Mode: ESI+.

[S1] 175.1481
175.148 : 100 (precursor), 133.101 : 41 (C10H13+ (loss of C3H6)), 119.086 : 37 (C9H11+ (loss of C4H8)), 151.941 : 9, 105.070 : 9 (C8H9+ (loss of C5H10)), 133.930 : 9,
147.117 : 8 (C11H15+ (loss of C2H4)), 81.070 : 8 (C6H9+ (loss of C7H10)), 69.070 : 7 (C5H9+), 126.956 : 6
Identity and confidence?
The ion is C13H19+. Estimated probability 1.00. RT = 458 s.
Candidates for C13H20O [M+H-H2O]+, with the chance of each: 2,5,5-trimethyl-1,3,6,7-tetrahydronaphthalen-2-ol, CC1(O)CC=C2C(=CCCC2(C)C)C1 (0.12) | CC1=CC2=CC(O)CC(C)(C)C2CC1 (in silico) (0.03) | something else (0.85)

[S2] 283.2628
283.263 : 100 (precursor), 95.086 : 22 (C7H11+), 81.070 : 16 (C6H9+), 69.071 : 14 (C5H9+), 109.102 : 12 (C8H13+), 83.086 : 11 (C6H11+),
231.899 : 11, 135.117 : 9 (C10H15+), 247.242 : 8, 259.894 : 7
Best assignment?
Likely formula C18H34O2 ([M+H]+, ion C18H35O2+). Estimated probability 0.71. RT = 463 s

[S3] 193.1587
83.050 : 100 (C5H7O+), 193.159 : 51 (precursor), 175.148 : 41 (C13H19+ (loss of H2O)), 81.070 : 30 (C6H9+), 109.102 : 29 (C8H13+ (loss of C5H8O)), 135.117 : 28 (C10H15+ (loss of C3H6O)),
133.102 : 25 (C10H13+ (loss of C3H8O)), 137.096 : 24 (C9H13O+ (loss of C4H8)), 107.960 : 24, 129.020 : 23
What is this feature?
The ion is C13H21O+. Estimated probability 1.00. RT = 457 s

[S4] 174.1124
86.097 : 100 (C5H12N+ (loss of C3H4O3)), 128.107 : 71 (C7H14NO+ (loss of CH2O2)), 132.102 : 24 (C6H14NO2+ (loss of C2H2O)), 148.977 : 12, 130.967 : 10, 151.017 : 6,
150.014 : 5, 150.973 : 5, 69.071 : 3, 122.020 : 2
What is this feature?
Likely formula C8H15NO3 ([M+H]+, ion C8H16NO3+). Likely class: Carboxylic acids and derivatives. Estimated probability 0.98. RT = 474 s.
Candidates for C8H15NO3 [M+H]+, with the chance of each: N-acetyl-l-leucine, CC(=O)NC(CC(C)C)C(=O)O (0.19) | N-Acetyl-allo-isoleucine, CCC(C)C(NC(C)=O)C(=O)O (0.12) | N-acetyl-d-norleucine, CCCCC(NC(C)=O)C(=O)O (0.10) | something else (0.59)

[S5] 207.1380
207.138 : 100 (precursor), 189.127 : 50 (C13H17O+ (loss of H2O)), 123.081 : 20 (C8H11O+ (loss of C5H8O)), 161.060 : 16, 115.964 : 15, 151.076 : 14 (C9H11O2+ (loss of C4H8)),
161.096 : 13 (C11H13O+ (loss of C2H6O)), 161.133 : 12 (C12H17+ (loss of CH2O2)), 149.096 : 12 (C10H13O+ (loss of C3H6O)), 165.127 : 12 (C11H17O+ (loss of C2H2O))
Which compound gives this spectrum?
The ion is C13H19O2+. Estimated probability 0.99. RT = 481 s.
Candidates for C13H18O2 [M+H]+, with the chance of each: 3,5,5-trimethyl-2-[(E)-3-oxobut-1-enyl]cyclohex-2-en-1-one, CC(=O)C=CC1=C(C)CC(C)(C)CC1=O (0.13) | 4-Oxo-b-ionone, CC(=O)C=CC1=C(C)C(=O)CCC1(C)C (0.09) | 3,3,8a-trimethyl-2,4,7,8-tetrahydronaphthalene-1,6-dione, CC1(C)CC(=O)C2(C)CCC(=O)C=C2C1 (0.08) | something else (0.70)

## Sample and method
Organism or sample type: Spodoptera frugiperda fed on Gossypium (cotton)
Acquired on: Q Exactive
Preparation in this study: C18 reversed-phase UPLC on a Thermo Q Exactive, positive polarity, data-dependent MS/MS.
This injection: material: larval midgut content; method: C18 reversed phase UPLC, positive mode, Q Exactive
Project: Massive Cotton pos gutcontent faeces
MassIVE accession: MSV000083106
